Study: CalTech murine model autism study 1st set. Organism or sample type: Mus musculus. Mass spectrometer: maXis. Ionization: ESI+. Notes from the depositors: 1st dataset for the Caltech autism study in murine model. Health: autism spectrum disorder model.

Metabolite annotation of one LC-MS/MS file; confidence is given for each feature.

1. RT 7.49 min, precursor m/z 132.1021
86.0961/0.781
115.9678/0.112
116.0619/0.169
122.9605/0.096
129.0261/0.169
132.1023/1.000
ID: Likely formula C6H13NO2 ([M+H]+, ion C6H14NO2+). Class: Carboxylic acids and derivatives.
Structure candidates for C6H13NO2 [M+H]+, most likely first: Isoleucine, CCC(C)C(N)C(=O)O (30%); Leucine, CC(C)CC(N)C(=O)O (4%); not listed (66%)
Peak formulas, by exact mass: 132.1023 C6H14NO2+ precursor; 86.0961 C5H12N+ loss of CH2O2

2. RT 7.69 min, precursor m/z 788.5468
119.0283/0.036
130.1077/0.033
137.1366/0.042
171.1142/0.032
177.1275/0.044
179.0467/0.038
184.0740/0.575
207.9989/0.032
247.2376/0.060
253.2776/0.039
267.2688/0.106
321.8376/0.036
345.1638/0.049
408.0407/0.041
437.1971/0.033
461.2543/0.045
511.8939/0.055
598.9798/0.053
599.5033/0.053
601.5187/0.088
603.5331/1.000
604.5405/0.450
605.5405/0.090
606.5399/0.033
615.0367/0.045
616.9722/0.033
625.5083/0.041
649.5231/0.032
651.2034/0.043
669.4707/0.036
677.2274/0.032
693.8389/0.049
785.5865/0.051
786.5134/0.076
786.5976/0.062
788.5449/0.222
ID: Fragments are those of a phosphatidylserine. Mass fits PS 36:2, C42H78NO10P, as [M+H]+.
Peak formulas, by exact mass: 788.5449 C42H79NO10P+ precursor; 604.5405 C35H75NO4P+; 603.5331 C39H71O4+; 601.5187 C39H69O4+; 599.5033 C39H67O4+; 267.2688 C18H35O+; 177.1275 C12H17O+

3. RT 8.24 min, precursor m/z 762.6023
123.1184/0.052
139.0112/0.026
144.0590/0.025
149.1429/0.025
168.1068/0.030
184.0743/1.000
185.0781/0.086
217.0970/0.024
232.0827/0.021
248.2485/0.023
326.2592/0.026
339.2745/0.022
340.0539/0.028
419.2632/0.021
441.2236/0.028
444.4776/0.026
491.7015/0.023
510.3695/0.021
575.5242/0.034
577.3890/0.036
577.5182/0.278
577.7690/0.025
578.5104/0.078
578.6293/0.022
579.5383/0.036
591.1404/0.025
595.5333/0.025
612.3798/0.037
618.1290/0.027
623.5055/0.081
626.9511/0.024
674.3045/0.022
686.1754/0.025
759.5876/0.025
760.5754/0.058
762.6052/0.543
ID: PC 34:0, C42H84NO8P, [M+H]+; phosphatidylcholine by its class-specific fragments.
Peak formulas, by exact mass: 762.6052 C42H85NO8P+ precursor; 578.5104 C36H68NO4+; 577.5182 C37H69O4+; 184.0743 C12H10NO+

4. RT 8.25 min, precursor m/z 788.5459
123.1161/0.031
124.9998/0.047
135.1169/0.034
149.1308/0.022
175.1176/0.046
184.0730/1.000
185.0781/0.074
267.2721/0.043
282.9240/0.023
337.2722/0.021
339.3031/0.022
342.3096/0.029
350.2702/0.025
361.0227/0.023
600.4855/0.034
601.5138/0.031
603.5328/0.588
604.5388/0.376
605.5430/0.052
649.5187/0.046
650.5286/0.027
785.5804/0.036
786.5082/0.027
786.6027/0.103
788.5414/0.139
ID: phosphatidylserine; PS 36:2; C42H78NO10P; [M+H]+.
Peak formulas, by exact mass: 788.5414 C42H79NO10P+ precursor; 604.5388 C35H75NO4P+; 603.5328 C39H71O4+

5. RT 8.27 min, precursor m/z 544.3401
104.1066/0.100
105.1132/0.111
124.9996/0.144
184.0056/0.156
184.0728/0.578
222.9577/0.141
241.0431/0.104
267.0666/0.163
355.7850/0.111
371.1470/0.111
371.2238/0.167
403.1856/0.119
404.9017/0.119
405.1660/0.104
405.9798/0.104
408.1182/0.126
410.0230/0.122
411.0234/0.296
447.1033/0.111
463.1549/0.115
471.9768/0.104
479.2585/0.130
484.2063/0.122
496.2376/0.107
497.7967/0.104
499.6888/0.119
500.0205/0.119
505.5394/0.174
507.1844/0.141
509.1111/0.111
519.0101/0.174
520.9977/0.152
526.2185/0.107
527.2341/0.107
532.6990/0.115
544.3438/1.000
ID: Level 3: LPC 20:4 | C28H50NO7P | [M+H]+.
Peak formulas, by exact mass: 544.3438 C28H51NO7P+ precursor; 403.1856 C19H32O7P+; 371.1470 C17H26NO6P+•; 184.0728 C5H15NO4P+; 124.9996 C2H6O4P+; 104.1066 C5H14NO+
